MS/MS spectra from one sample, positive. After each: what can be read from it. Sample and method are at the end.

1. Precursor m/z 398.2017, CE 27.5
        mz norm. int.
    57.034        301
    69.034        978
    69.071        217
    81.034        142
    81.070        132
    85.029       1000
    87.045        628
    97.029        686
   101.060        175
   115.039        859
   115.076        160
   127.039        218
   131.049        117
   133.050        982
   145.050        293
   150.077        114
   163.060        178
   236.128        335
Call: The ion is C16H32NO10+. Confidence 0.99.
Fragment ions: 57.034 C3H5O+ | 69.034 C4H5O+ | 69.071 C5H9+ | 81.034 C5H5O+ | 81.070 C6H9+ | 85.029 C4H5O2+ | 87.045 C4H7O2+ | 97.029 C5H5O2+ | 101.060 C5H9O2+ | 115.039 C5H7O3+ | 115.076 C6H11O2+ | 127.039 C6H7O3+ | 131.049 C9H7O+ | 133.050 C5H9O4+ | 145.050 C6H9O4+ | 150.077 C5H12NO4+ | 163.060 C6H11O5+ | 236.128 C13H18NO3+ loss of C3H14O7

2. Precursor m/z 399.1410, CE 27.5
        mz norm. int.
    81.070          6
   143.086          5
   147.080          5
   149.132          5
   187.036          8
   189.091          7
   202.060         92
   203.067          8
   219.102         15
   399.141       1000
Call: Likely formula C20H24O7 ([M+Na]+, ion C20H24NaO7+). Confidence 0.95.
Fragment ions: 81.070 C6H9+ | 143.086 C11H11+ | 147.080 C10H11O+ | 149.132 C11H17+ | 187.036 C9H8NaO3+ | 189.091 C12H13O2+ | 202.060 C10H11NaO3+• | 203.067 C10H12NaO3+ loss of C10H12O4 | 219.102 C13H15O3+ loss of C7H9NaO4 | 399.141 C20H24NaO7+ precursor
Possible structures for C20H24O7 [M+Na]+ (probability): COc1cc(C(O)C(CO)Oc2ccc(C=CCO)cc2OC)ccc1O, p=39% | none of these, p=61%

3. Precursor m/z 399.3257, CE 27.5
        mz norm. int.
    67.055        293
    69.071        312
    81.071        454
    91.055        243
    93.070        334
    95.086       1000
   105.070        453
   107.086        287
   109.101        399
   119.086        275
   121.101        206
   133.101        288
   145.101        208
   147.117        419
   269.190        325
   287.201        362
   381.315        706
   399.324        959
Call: The ion is C27H43O2+. Likely class: Steroids and steroid derivatives. Confidence 1.00.
Fragment ions: 67.055 C5H7+ | 69.071 C5H9+ | 81.071 C6H9+ | 91.055 C7H7+ | 93.070 C7H9+ | 95.086 C7H11+ | 105.070 C8H9+ | 107.086 C8H11+ | 109.101 C8H13+ | 119.086 C9H11+ | 121.101 C9H13+ | 133.101 C10H13+ | 145.101 C11H13+ | 147.117 C11H15+ | 269.190 C19H25O+ loss of C8H18O | 287.201 C19H27O2+ loss of C8H16 | 381.315 C27H41O+ loss of H2O | 399.324 C27H43O2+ precursor
Possible structures for C27H42O2 [M+H]+ (probability): CC(C)CCCC(C)C1CCC2C3=C(CCC21C)C1(C)CCC(O)CC1=CC3=O, p=11% | CC(C)CCCC(C)C1CCC2C3C=CC4=CC(=O)C(O)CC4(C)C3CCC12C, p=3% | none of these, p=86%

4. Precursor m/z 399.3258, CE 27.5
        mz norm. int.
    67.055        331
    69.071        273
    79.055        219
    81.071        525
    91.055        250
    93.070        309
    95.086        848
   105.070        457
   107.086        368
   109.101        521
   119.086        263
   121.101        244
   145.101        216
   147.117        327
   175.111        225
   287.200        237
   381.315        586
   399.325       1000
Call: The ion is C27H43O2+. Likely class: Steroids and steroid derivatives. Confidence 1.00.
Fragment ions: 67.055 C5H7+ | 69.071 C5H9+ | 79.055 C6H7+ | 81.071 C6H9+ | 91.055 C7H7+ | 93.070 C7H9+ | 95.086 C7H11+ | 105.070 C8H9+ | 107.086 C8H11+ | 109.101 C8H13+ | 119.086 C9H11+ | 121.101 C9H13+ | 145.101 C11H13+ | 147.117 C11H15+ | 175.111 C12H15O+ | 287.200 C19H27O2+ loss of C8H16 | 381.315 C27H41O+ loss of H2O | 399.325 C27H43O2+ precursor

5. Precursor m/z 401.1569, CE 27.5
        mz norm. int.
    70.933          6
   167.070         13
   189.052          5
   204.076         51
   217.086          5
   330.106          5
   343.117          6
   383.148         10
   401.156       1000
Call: Likely formula C20H26O7 ([M+Na]+, ion C20H26NaO7+). Confidence 0.96.
Fragment ions: 167.070 C9H11O3+ | 189.052 C9H10NaO3+ | 204.076 C10H13NaO3+• | 217.086 C13H13O3+ loss of C7H13NaO4 | 343.117 C17H20NaO6+ loss of C3H6O | 383.148 C20H24NaO6+ loss of H2O | 401.156 C20H26NaO7+ precursor
Possible structures for C20H26O7 [M+Na]+ (probability): 4,7,9,9'-Tetrahydroxy-3,3'-dimethoxy-8-O-4'-neolignan, COc1cc(C(O)C(CO)Oc2ccc(CCCO)cc2OC)ccc1O, p=42% | none of these, p=58%

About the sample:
Organism listed for the study: Stachyurus yunnanensis
Instrument: Q Exactive
Title: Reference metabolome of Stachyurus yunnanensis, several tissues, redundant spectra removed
